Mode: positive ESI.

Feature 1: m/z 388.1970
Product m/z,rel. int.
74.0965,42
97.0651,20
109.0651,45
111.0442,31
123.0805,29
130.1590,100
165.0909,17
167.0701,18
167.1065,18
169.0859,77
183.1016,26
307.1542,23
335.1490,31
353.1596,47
Ion formula C18H30NO8+; adduct and structure open. Confidence 0.98. Retention 4.2 min.
Annotated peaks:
  353.1596 C18H25O7+ (loss of H2O + NH3)
  335.1490 C18H23O6+ (loss of 2 H2O + NH3)
  307.1542 C17H23O5+ (loss of CH7NO3)
  183.1016 C10H15O3+
  169.0859 C9H13O3+
  167.1065 C10H15O2+
  167.0701 C9H11O3+
  165.0909 C10H13O2+
  123.0805 C8H11O+
  111.0442 C6H7O2+
  109.0651 C7H9O+
  97.0651 C6H9O+

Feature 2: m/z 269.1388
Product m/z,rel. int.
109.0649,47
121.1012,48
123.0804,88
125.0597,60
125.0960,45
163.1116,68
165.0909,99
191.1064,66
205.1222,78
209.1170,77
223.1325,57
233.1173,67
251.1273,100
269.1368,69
Ion formula C14H21O5+; adduct and structure open. Confidence 0.99. Retention 4.3 min.
Annotated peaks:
  269.1368 C14H21O5+ precursor
  251.1273 C14H19O4+ (loss of H2O)
  233.1173 C14H17O3+ (loss of 2 H2O)
  223.1325 C13H19O3+ (loss of CH2O2)
  209.1170 C12H17O3+ (loss of C2H4O2)
  205.1222 C13H17O2+ (loss of CH2O2 + H2O)
  191.1064 C12H15O2+ (loss of C2H6O3)
  165.0909 C10H13O2+ (loss of C4H8O3)
  163.1116 C11H15O+ (loss of C3H6O4)
  125.0960 C8H13O+ (loss of C6H8O4)
  125.0597 C7H9O2+ (loss of C7H12O3)
  123.0804 C8H11O+ (loss of C6H10O4)
  121.1012 C9H13+ (loss of C5H8O5)
  109.0649 C7H9O+ (loss of C7H12O4)

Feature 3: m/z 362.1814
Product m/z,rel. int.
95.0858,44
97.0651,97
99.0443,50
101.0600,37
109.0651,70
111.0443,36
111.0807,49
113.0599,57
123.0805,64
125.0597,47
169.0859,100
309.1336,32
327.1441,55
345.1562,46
Ion formula C16H28NO8+; adduct and structure open. Confidence 0.98. Retention 4.2 min.
Annotated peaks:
  345.1562 C16H25O8+ (loss of NH3)
  327.1441 C16H23O7+ (loss of H2O + NH3)
  309.1336 C16H21O6+ (loss of 2 H2O + NH3)
  169.0859 C9H13O3+ (loss of C7H15NO5)
  125.0597 C7H9O2+
  123.0805 C8H11O+
  113.0599 C6H9O2+
  111.0807 C7H11O+
  111.0443 C6H7O2+
  109.0651 C7H9O+
  101.0600 C5H9O2+
  99.0443 C5H7O2+
  97.0651 C6H9O+
  95.0858 C7H11+

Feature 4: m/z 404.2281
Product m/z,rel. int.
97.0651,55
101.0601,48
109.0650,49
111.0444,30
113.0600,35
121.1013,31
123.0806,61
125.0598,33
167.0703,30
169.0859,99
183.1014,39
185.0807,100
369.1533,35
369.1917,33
Ion formula C19H34NO8+; adduct and structure open. Confidence 0.92. Retention 4.2 min.
Annotated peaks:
  369.1917 C19H29O7+ (loss of H2O + NH3)
  185.0807 C9H13O4+
  183.1014 C10H15O3+
  169.0859 C9H13O3+
  167.0703 C9H11O3+
  125.0598 C7H9O2+
  123.0806 C8H11O+
  121.1013 C9H13+
  113.0600 C6H9O2+
  111.0444 C6H7O2+
  109.0650 C7H9O+
  101.0601 C5H9O2+
  97.0651 C6H9O+

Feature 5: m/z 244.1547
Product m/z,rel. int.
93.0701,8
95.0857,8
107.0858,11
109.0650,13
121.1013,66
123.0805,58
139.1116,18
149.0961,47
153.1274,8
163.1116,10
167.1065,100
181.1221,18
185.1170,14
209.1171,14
Ion formula C12H22NO4+; adduct and structure open. Confidence 1.00. Retention 4.2 min.
Annotated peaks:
  209.1171 C12H17O3+ (loss of H2O + NH3)
  185.1170 C10H17O3+ (loss of C2H5NO)
  181.1221 C11H17O2+ (loss of CH5NO2)
  167.1065 C10H15O2+ (loss of C2H7NO2)
  163.1116 C11H15O+ (loss of CH7NO3)
  153.1274 C10H17O+ (loss of C2H5NO3)
  149.0961 C10H13O+ (loss of C2H9NO3)
  139.1116 C9H15O+ (loss of C3H7NO3)
  123.0805 C8H11O+ (loss of C4H11NO3)
  121.1013 C9H13+ (loss of C3H9NO4)
  109.0650 C7H9O+ (loss of C5H13NO3)
  107.0858 C8H11+ (loss of C4H11NO4)
  95.0857 C7H11+ (loss of C5H11NO4)
  93.0701 C7H9+ (loss of C5H13NO4)

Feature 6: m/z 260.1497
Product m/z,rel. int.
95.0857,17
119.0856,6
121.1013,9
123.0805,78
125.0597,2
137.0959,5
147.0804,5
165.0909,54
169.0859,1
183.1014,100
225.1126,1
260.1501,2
Likely formula C12H18O5 ([M+NH4]+, ion C12H22NO5+). Confidence 0.95. Retention 4.2 min.
Ranked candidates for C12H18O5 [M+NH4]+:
  [(5R,10S)-10-methyl-2,7-dioxooxecan-5-yl] acetate, CC(=O)OC1CCC(=O)OC(C)CCC(=O)C1 (0.13)
  not listed (0.87)
Annotated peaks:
  260.1501 C12H22NO5+ precursor
  183.1014 C10H15O3+ (loss of C2H7NO2)
  165.0909 C10H13O2+ (loss of C2H9NO3)
  147.0804 C10H11O+ (loss of C2H11NO4)
  137.0959 C9H13O+ (loss of C3H9NO4)
  123.0805 C8H11O+ (loss of C4H11NO4)
  121.1013 C9H13+ (loss of C3H9NO5)
  119.0856 C9H11+ (loss of C3H11NO5)
  95.0857 C7H11+ (loss of C5H11NO5)

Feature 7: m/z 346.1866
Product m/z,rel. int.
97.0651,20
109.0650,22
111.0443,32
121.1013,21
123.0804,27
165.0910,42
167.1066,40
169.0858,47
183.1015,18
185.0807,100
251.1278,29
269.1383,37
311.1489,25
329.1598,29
Likely formula C16H24O7 ([M+NH4]+, ion C16H28NO7+). Confidence 0.98. Retention 4.2 min.
Annotated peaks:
  329.1598 C16H25O7+ (loss of NH3)
  311.1489 C16H23O6+ (loss of H2O + NH3)
  269.1383 C14H21O5+ (loss of C2H7NO2)
  251.1278 C14H19O4+ (loss of C2H9NO3)
  185.0807 C9H13O4+ (loss of C7H15NO3)
  183.1015 C10H15O3+ (loss of C6H13NO4)
  169.0858 C9H13O3+ (loss of C7H15NO4)
  167.1066 C10H15O2+ (loss of C6H13NO5)
  165.0910 C10H13O2+ (loss of C6H15NO5)
  123.0804 C8H11O+
  121.1013 C9H13+
  111.0443 C6H7O2+
  109.0650 C7H9O+
  97.0651 C6H9O+

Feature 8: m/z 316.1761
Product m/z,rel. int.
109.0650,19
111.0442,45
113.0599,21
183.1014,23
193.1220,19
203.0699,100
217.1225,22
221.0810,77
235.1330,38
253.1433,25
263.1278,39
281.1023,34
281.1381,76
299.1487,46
Likely formula C15H22O6 ([M+NH4]+, ion C15H26NO6+). Confidence 0.99. Retention 4.3 min.
Annotated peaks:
  299.1487 C15H23O6+ (loss of NH3)
  281.1381 C15H21O5+ (loss of H2O + NH3)
  263.1278 C15H19O4+ (loss of 2 H2O + NH3)
  253.1433 C14H21O4+ (loss of CH5NO2)
  235.1330 C14H19O3+ (loss of CH7NO3)
  221.0810 C12H13O4+ (loss of C3H13NO2)
  217.1225 C14H17O2+ (loss of CH9NO4)
  203.0699 C12H11O3+ (loss of C3H15NO3)
  193.1220 C12H17O2+ (loss of C3H9NO4)
  183.1014 C10H15O3+ (loss of C5H11NO3)
  113.0599 C6H9O2+
  111.0442 C6H7O2+
  109.0650 C7H9O+

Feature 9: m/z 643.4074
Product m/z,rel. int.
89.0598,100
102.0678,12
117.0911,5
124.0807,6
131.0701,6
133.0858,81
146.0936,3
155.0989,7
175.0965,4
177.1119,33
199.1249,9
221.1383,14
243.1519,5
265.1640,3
No confident match or formula. Retention 4.3 min.

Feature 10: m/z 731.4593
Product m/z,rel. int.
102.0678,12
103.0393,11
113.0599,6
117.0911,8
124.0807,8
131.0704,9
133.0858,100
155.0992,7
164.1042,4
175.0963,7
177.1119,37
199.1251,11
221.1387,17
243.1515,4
No annotation. Retention 4.4 min.

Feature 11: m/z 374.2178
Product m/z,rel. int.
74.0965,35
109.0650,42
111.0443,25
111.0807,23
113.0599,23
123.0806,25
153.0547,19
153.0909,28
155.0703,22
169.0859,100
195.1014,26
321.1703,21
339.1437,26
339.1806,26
Ion formula C18H32NO7+; adduct and structure open. Confidence 0.99. Retention 4.4 min.
Annotated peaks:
  339.1806 C18H27O6+ (loss of H2O + NH3)
  321.1703 C18H25O5+ (loss of 2 H2O + NH3)
  195.1014 C11H15O3+ (loss of C7H17NO4)
  169.0859 C9H13O3+
  155.0703 C8H11O3+
  153.0909 C9H13O2+
  153.0547 C8H9O3+
  123.0806 C8H11O+
  113.0599 C6H9O2+
  111.0807 C7H11O+
  111.0443 C6H7O2+
  109.0650 C7H9O+

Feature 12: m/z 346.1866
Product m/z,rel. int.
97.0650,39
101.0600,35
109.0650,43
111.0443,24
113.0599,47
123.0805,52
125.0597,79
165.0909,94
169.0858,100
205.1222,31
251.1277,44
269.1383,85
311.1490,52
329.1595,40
Ion formula C16H28NO7+; adduct and structure open. Confidence 0.99. Retention 4.4 min.
Annotated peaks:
  329.1595 C16H25O7+ (loss of NH3)
  311.1490 C16H23O6+ (loss of H2O + NH3)
  269.1383 C14H21O5+ (loss of C2H7NO2)
  251.1277 C14H19O4+ (loss of C2H9NO3)
  205.1222 C13H17O2+ (loss of C3H11NO5)
  169.0858 C9H13O3+ (loss of C7H15NO4)
  165.0909 C10H13O2+ (loss of C6H15NO5)
  125.0597 C7H9O2+
  123.0805 C8H11O+
  113.0599 C6H9O2+
  111.0443 C6H7O2+
  109.0650 C7H9O+
  101.0600 C5H9O2+
  97.0650 C6H9O+

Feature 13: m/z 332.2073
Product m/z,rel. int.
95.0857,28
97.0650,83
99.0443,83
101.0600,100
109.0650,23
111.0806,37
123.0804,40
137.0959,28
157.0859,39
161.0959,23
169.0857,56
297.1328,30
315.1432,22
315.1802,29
Ion formula C16H30NO6+; adduct and structure open. Confidence 0.93. Retention 4.5 min.
Annotated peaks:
  315.1802 C16H27O6+ (loss of NH3)
  169.0857 C9H13O3+ (loss of C7H17NO3)
  161.0959 C11H13O+ (loss of C5H17NO5)
  157.0859 C8H13O3+ (loss of C8H17NO3)
  137.0959 C9H13O+ (loss of C7H17NO5)
  123.0804 C8H11O+
  111.0806 C7H11O+
  109.0650 C7H9O+
  101.0600 C5H9O2+
  99.0443 C5H7O2+
  97.0650 C6H9O+
  95.0857 C7H11+

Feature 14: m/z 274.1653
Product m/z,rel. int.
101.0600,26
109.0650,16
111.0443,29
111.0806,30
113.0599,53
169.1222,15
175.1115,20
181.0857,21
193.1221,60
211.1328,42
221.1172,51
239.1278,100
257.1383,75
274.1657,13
Likely formula C13H20O5 ([M+NH4]+, ion C13H24NO5+). Confidence 0.98. Retention 4.3 min.
Ranked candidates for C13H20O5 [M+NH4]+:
  CC1CC(C)(C2OC(=O)C(C)C(O)C2C)OC1=O (0.37)
  CC(=O)C1(C)CC2(O)CC(C)(C(C)=O)OC2(C)O1 (0.08)
  not listed (0.55)
Annotated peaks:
  274.1657 C13H24NO5+ precursor
  257.1383 C13H21O5+ (loss of NH3)
  239.1278 C13H19O4+ (loss of H2O + NH3)
  221.1172 C13H17O3+ (loss of 2 H2O + NH3)
  211.1328 C12H19O3+ (loss of CH5NO2)
  193.1221 C12H17O2+ (loss of CH7NO3)
  181.0857 C10H13O3+ (loss of C3H11NO2)
  175.1115 C12H15O+ (loss of CH9NO4)
  169.1222 C10H17O2+ (loss of C3H7NO3)
  113.0599 C6H9O2+ (loss of C7H15NO3)
  111.0806 C7H11O+ (loss of C6H13NO4)
  111.0443 C6H7O2+ (loss of C7H17NO3)
  109.0650 C7H9O+ (loss of C6H15NO4)
  101.0600 C5H9O2+ (loss of C8H15NO3)

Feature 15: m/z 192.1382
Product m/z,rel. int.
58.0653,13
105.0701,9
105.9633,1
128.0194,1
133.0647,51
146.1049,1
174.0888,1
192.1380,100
Ion formula C12H18NO+; adduct and structure open. Confidence 0.91. Retention 4.3 min.
Ranked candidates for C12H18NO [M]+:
  (4-acetylphenyl)methyl-trimethylazanium, CC(=O)c1ccc(C[N+](C)(C)C)cc1 (0.30)
  not listed (0.70)
Annotated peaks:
  192.1380 C12H18NO+ precursor
  133.0647 C9H9O+ (loss of C3H9N)
  105.0701 C8H9+ (loss of C4H9NO)
  58.0653 C3H8N+ (loss of C9H10O)

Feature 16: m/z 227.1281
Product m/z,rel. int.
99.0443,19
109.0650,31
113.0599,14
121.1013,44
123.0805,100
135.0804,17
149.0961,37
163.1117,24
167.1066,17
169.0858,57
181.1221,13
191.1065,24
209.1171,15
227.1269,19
Ion formula C12H19O4+; adduct and structure open. Confidence 1.00. Retention 4.2 min.
Annotated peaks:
  227.1269 C12H19O4+ precursor
  209.1171 C12H17O3+ (loss of H2O)
  191.1065 C12H15O2+ (loss of 2 H2O)
  181.1221 C11H17O2+ (loss of CH2O2)
  169.0858 C9H13O3+ (loss of C3H6O)
  167.1066 C10H15O2+ (loss of C2H4O2)
  163.1117 C11H15O+ (loss of CH2O2 + H2O)
  149.0961 C10H13O+ (loss of C2H6O3)
  135.0804 C9H11O+ (loss of C3H8O3)
  123.0805 C8H11O+ (loss of C4H8O3)
  121.1013 C9H13+ (loss of C3H6O4)
  113.0599 C6H9O2+ (loss of C6H10O2)
  109.0650 C7H9O+ (loss of C5H10O3)
  99.0443 C5H7O2+ (loss of C7H12O2)

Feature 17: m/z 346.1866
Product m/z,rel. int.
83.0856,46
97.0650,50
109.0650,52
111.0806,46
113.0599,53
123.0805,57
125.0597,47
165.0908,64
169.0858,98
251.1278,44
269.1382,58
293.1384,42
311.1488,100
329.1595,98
Ion formula C16H28NO7+; adduct and structure open. Confidence 0.99. Retention 4.3 min.
Annotated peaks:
  329.1595 C16H25O7+ (loss of NH3)
  311.1488 C16H23O6+ (loss of H2O + NH3)
  293.1384 C16H21O5+ (loss of 2 H2O + NH3)
  269.1382 C14H21O5+ (loss of C2H7NO2)
  251.1278 C14H19O4+ (loss of C2H9NO3)
  169.0858 C9H13O3+ (loss of C7H15NO4)
  165.0908 C10H13O2+ (loss of C6H15NO5)
  125.0597 C7H9O2+
  123.0805 C8H11O+
  113.0599 C6H9O2+
  111.0806 C7H11O+
  109.0650 C7H9O+
  97.0650 C6H9O+
  83.0856 C6H11+

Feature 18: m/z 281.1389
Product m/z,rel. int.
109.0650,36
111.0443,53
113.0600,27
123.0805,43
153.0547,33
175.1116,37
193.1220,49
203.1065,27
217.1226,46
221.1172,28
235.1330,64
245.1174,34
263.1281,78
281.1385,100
Ion formula C15H21O5+; adduct and structure open. Confidence 1.00. Retention 4.4 min.
Annotated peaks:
  281.1385 C15H21O5+ precursor
  263.1281 C15H19O4+ (loss of H2O)
  245.1174 C15H17O3+ (loss of 2 H2O)
  235.1330 C14H19O3+ (loss of CH2O2)
  221.1172 C13H17O3+ (loss of C2H4O2)
  217.1226 C14H17O2+ (loss of CH2O2 + H2O)
  203.1065 C13H15O2+ (loss of C2H6O3)
  193.1220 C12H17O2+ (loss of C3H4O3)
  175.1116 C12H15O+ (loss of C3H6O4)
  153.0547 C8H9O3+ (loss of C7H12O2)
  123.0805 C8H11O+ (loss of C7H10O4)
  113.0600 C6H9O2+ (loss of C9H12O3)
  111.0443 C6H7O2+ (loss of C9H14O3)
  109.0650 C7H9O+ (loss of C8H12O4)

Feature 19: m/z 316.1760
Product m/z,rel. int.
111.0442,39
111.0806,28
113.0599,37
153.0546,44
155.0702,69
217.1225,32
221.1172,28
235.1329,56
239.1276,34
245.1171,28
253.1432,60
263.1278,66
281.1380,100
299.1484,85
Ion formula C15H26NO6+; adduct and structure open. Confidence 1.00. Retention 4.2 min.
Annotated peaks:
  299.1484 C15H23O6+ (loss of NH3)
  281.1380 C15H21O5+ (loss of H2O + NH3)
  263.1278 C15H19O4+ (loss of 2 H2O + NH3)
  253.1432 C14H21O4+ (loss of CH5NO2)
  245.1171 C15H17O3+ (loss of H9NO3)
  239.1276 C13H19O4+ (loss of C2H7NO2)
  235.1329 C14H19O3+ (loss of CH7NO3)
  221.1172 C13H17O3+ (loss of C2H9NO3)
  217.1225 C14H17O2+ (loss of CH9NO4)
  155.0702 C8H11O3+ (loss of C7H15NO3)
  153.0546 C8H9O3+ (loss of C7H17NO3)
  113.0599 C6H9O2+
  111.0806 C7H11O+
  111.0442 C6H7O2+

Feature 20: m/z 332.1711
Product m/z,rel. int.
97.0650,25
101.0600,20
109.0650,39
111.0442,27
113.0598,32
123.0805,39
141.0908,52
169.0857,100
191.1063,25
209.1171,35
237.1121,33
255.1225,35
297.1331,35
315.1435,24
Ion formula C15H26NO7+; adduct and structure open. Confidence 1.00. Retention 4.3 min.
Annotated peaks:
  315.1435 C15H23O7+ (loss of NH3)
  297.1331 C15H21O6+ (loss of H2O + NH3)
  255.1225 C13H19O5+ (loss of C2H7NO2)
  237.1121 C13H17O4+ (loss of C2H9NO3)
  209.1171 C12H17O3+ (loss of C3H9NO4)
  191.1063 C12H15O2+ (loss of C3H11NO5)
  169.0857 C9H13O3+ (loss of C6H13NO4)
  141.0908 C8H13O2+ (loss of C7H13NO5)
  123.0805 C8H11O+
  113.0598 C6H9O2+
  111.0442 C6H7O2+
  109.0650 C7H9O+
  101.0600 C5H9O2+
  97.0650 C6H9O+

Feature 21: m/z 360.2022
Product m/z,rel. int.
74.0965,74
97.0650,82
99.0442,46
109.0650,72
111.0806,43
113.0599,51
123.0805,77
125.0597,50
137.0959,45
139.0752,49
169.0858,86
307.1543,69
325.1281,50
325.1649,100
Ion formula C17H30NO7+; adduct and structure open. Confidence 0.97. Retention 4.4 min.
Annotated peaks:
  325.1649 C17H25O6+ (loss of H2O + NH3)
  307.1543 C17H23O5+ (loss of 2 H2O + NH3)
  169.0858 C9H13O3+ (loss of C8H17NO4)
  139.0752 C8H11O2+
  137.0959 C9H13O+
  125.0597 C7H9O2+
  123.0805 C8H11O+
  113.0599 C6H9O2+
  111.0806 C7H11O+
  109.0650 C7H9O+
  99.0442 C5H7O2+
  97.0650 C6H9O+

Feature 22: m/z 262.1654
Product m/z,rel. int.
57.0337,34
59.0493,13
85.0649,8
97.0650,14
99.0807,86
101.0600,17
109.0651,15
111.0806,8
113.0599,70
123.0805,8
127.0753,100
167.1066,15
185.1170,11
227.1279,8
Likely formula C12H20O5 ([M+NH4]+, ion C12H24NO5+). Confidence 0.95. Retention 4.5 min.
Annotated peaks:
  227.1279 C12H19O4+ (loss of H2O + NH3)
  185.1170 C10H17O3+ (loss of C2H7NO2)
  167.1066 C10H15O2+ (loss of C2H9NO3)
  127.0753 C7H11O2+ (loss of C5H13NO3)
  123.0805 C8H11O+ (loss of C4H13NO4)
  113.0599 C6H9O2+ (loss of C6H15NO3)
  111.0806 C7H11O+ (loss of C5H13NO4)
  109.0651 C7H9O+ (loss of C5H15NO4)
  101.0600 C5H9O2+ (loss of C7H15NO3)
  99.0807 C6H11O+ (loss of C6H13NO4)
  97.0650 C6H9O+ (loss of C6H15NO4)
  85.0649 C5H9O+ (loss of C7H15NO4)
  59.0493 C3H7O+
  57.0337 C3H5O+

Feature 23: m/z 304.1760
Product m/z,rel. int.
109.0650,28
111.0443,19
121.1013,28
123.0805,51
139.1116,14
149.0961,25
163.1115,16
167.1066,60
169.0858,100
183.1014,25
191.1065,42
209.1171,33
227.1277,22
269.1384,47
Likely formula C14H22O6 ([M+NH4]+, ion C14H26NO6+). Confidence 0.96. Retention 4.2 min.
Annotated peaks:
  269.1384 C14H21O5+ (loss of H2O + NH3)
  227.1277 C12H19O4+ (loss of C2H7NO2)
  209.1171 C12H17O3+ (loss of C2H9NO3)
  191.1065 C12H15O2+ (loss of C2H11NO4)
  183.1014 C10H15O3+ (loss of C4H11NO3)
  169.0858 C9H13O3+ (loss of C5H13NO3)
  167.1066 C10H15O2+ (loss of C4H11NO4)
  163.1115 C11H15O+ (loss of C3H11NO5)
  149.0961 C10H13O+ (loss of C4H13NO5)
  139.1116 C9H15O+ (loss of C5H11NO5)
  123.0805 C8H11O+ (loss of C6H15NO5)
  121.1013 C9H13+ (loss of C5H13NO6)
  111.0443 C6H7O2+ (loss of C8H19NO4)
  109.0650 C7H9O+ (loss of C7H17NO5)

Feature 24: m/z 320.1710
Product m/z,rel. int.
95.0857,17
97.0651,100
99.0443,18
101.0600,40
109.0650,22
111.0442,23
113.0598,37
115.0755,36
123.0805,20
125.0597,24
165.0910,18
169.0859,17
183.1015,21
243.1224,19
Likely formula C14H22O7 ([M+NH4]+, ion C14H26NO7+). Confidence 0.91. Retention 4.4 min.
Annotated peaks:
  243.1224 C12H19O5+ (loss of C2H7NO2)
  183.1015 C10H15O3+ (loss of C4H11NO4)
  169.0859 C9H13O3+ (loss of C5H13NO4)
  165.0910 C10H13O2+ (loss of C4H13NO5)
  125.0597 C7H9O2+ (loss of C7H17NO5)
  123.0805 C8H11O+ (loss of C6H15NO6)
  115.0755 C6H11O2+
  113.0598 C6H9O2+
  111.0442 C6H7O2+
  109.0650 C7H9O+
  101.0600 C5H9O2+
  99.0443 C5H7O2+
  97.0651 C6H9O+
  95.0857 C7H11+

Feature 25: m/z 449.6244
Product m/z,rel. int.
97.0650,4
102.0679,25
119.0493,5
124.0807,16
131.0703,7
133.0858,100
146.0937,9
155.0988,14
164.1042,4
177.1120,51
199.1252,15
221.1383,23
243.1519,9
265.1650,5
Unassigned. Retention 4.3 min.

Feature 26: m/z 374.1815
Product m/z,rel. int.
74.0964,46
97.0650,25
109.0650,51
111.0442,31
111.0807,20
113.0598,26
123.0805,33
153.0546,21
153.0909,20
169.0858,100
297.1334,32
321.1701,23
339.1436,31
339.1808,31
Ion formula C17H28NO8+; adduct and structure open. Confidence 0.99. Retention 4.4 min.
Annotated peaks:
  339.1436 C17H23O7+ (loss of H2O + NH3)
  297.1334 C15H21O6+ (loss of C2H7NO2)
  169.0858 C9H13O3+
  153.0909 C9H13O2+
  153.0546 C8H9O3+
  123.0805 C8H11O+
  113.0598 C6H9O2+
  111.0807 C7H11O+
  111.0442 C6H7O2+
  109.0650 C7H9O+
  97.0650 C6H9O+

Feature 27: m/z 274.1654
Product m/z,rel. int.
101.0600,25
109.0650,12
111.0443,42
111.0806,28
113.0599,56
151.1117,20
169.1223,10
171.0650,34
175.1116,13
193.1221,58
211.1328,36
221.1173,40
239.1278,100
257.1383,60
Likely formula C13H20O5 ([M+NH4]+, ion C13H24NO5+). Confidence 0.98. Retention 4.4 min.
Ranked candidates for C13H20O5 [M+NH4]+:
  CC1CC(C)(C2OC(=O)C(C)C(O)C2C)OC1=O (0.37)
  CC(=O)C1(C)CC2(O)CC(C)(C(C)=O)OC2(C)O1 (0.08)
  not listed (0.55)
Annotated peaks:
  257.1383 C13H21O5+ (loss of NH3)
  239.1278 C13H19O4+ (loss of H2O + NH3)
  221.1173 C13H17O3+ (loss of 2 H2O + NH3)
  211.1328 C12H19O3+ (loss of CH5NO2)
  193.1221 C12H17O2+ (loss of CH7NO3)
  175.1116 C12H15O+ (loss of CH9NO4)
  171.0650 C8H11O4+ (loss of C5H13NO)
  169.1223 C10H17O2+ (loss of C3H7NO3)
  151.1117 C10H15O+ (loss of C3H9NO4)
  113.0599 C6H9O2+ (loss of C7H15NO3)
  111.0806 C7H11O+ (loss of C6H13NO4)
  111.0443 C6H7O2+ (loss of C7H17NO3)
  109.0650 C7H9O+ (loss of C6H15NO4)
  101.0600 C5H9O2+ (loss of C8H15NO3)

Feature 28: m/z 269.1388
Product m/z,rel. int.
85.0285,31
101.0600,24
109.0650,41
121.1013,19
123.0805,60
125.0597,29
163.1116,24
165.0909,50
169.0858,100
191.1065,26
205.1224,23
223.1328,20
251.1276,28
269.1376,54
Ion formula C14H21O5+; adduct and structure open. Confidence 0.99. Retention 4.2 min.
Annotated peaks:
  269.1376 C14H21O5+ precursor
  251.1276 C14H19O4+ (loss of H2O)
  223.1328 C13H19O3+ (loss of CH2O2)
  205.1224 C13H17O2+ (loss of CH2O2 + H2O)
  191.1065 C12H15O2+ (loss of C2H6O3)
  169.0858 C9H13O3+ (loss of C5H8O2)
  165.0909 C10H13O2+ (loss of C4H8O3)
  163.1116 C11H15O+ (loss of C3H6O4)
  125.0597 C7H9O2+ (loss of C7H12O3)
  123.0805 C8H11O+ (loss of C6H10O4)
  121.1013 C9H13+ (loss of C5H8O5)
  109.0650 C7H9O+ (loss of C7H12O4)
  101.0600 C5H9O2+ (loss of C9H12O3)
  85.0285 C4H5O2+ (loss of C10H16O3)

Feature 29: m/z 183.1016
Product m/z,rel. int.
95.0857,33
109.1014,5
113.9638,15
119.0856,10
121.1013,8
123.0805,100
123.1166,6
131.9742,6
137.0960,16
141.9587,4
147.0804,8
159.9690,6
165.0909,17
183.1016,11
Ion formula C10H15O3+; adduct and structure open. Confidence 1.00. Retention 4.2 min.
Annotated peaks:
  183.1016 C10H15O3+ precursor
  165.0909 C10H13O2+ (loss of H2O)
  147.0804 C10H11O+ (loss of 2 H2O)
  137.0960 C9H13O+ (loss of CH2O2)
  123.0805 C8H11O+ (loss of C2H4O2)
  121.1013 C9H13+ (loss of CH2O3)
  119.0856 C9H11+ (loss of CH2O2 + H2O)
  109.1014 C8H13+ (loss of C2H2O3)
  95.0857 C7H11+ (loss of C3H4O3)

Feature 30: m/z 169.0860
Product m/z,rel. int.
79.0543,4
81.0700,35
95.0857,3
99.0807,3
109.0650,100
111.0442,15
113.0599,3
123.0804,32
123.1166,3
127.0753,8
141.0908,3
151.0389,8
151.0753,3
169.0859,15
Ion formula C9H13O3+; adduct and structure open. Confidence 1.00. Retention 4.4 min.
Annotated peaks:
  169.0859 C9H13O3+ precursor
  127.0753 C7H11O2+ (loss of C2H2O)
  123.0804 C8H11O+ (loss of CH2O2)
  111.0442 C6H7O2+ (loss of C3H6O)
  109.0650 C7H9O+ (loss of C2H4O2)
  81.0700 C6H9+ (loss of C3H4O3)

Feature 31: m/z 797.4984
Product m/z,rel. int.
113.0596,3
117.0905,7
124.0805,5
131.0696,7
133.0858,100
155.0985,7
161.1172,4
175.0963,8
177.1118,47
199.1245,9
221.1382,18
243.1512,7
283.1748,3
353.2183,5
Not annotated. Retention 4.4 min.

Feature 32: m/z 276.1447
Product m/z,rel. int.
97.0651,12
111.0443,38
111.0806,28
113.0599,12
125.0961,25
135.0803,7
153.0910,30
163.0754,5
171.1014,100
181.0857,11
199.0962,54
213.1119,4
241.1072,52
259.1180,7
Ion formula C12H22NO6+; adduct and structure open. Confidence 0.99. Retention 4.3 min.
Annotated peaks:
  259.1180 C12H19O6+ (loss of NH3)
  241.1072 C12H17O5+ (loss of H2O + NH3)
  213.1119 C11H17O4+ (loss of CH5NO2)
  199.0962 C10H15O4+ (loss of C2H7NO2)
  181.0857 C10H13O3+ (loss of C2H9NO3)
  171.1014 C9H15O3+ (loss of C3H7NO3)
  163.0754 C10H11O2+ (loss of C2H11NO4)
  153.0910 C9H13O2+ (loss of C3H9NO4)
  135.0803 C9H11O+ (loss of C3H11NO5)
  125.0961 C8H13O+ (loss of C4H9NO5)
  113.0599 C6H9O2+ (loss of C6H13NO4)
  111.0806 C7H11O+ (loss of C5H11NO5)
  111.0443 C6H7O2+ (loss of C6H15NO4)
  97.0651 C6H9O+ (loss of C6H13NO5)

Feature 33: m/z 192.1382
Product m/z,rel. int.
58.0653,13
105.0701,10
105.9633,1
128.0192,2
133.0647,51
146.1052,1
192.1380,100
Ion formula C12H18NO+; adduct and structure open. Confidence 0.91. Retention 4.4 min.
Ranked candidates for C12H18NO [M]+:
  (4-acetylphenyl)methyl-trimethylazanium, CC(=O)c1ccc(C[N+](C)(C)C)cc1 (0.30)
  not listed (0.70)
Annotated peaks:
  192.1380 C12H18NO+ precursor
  133.0647 C9H9O+ (loss of C3H9N)
  105.0701 C8H9+ (loss of C4H9NO)
  58.0653 C3H8N+ (loss of C9H10O)

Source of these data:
Organism listed for the study: Cyanobacteria
MS platform: Q Exactive
Preparation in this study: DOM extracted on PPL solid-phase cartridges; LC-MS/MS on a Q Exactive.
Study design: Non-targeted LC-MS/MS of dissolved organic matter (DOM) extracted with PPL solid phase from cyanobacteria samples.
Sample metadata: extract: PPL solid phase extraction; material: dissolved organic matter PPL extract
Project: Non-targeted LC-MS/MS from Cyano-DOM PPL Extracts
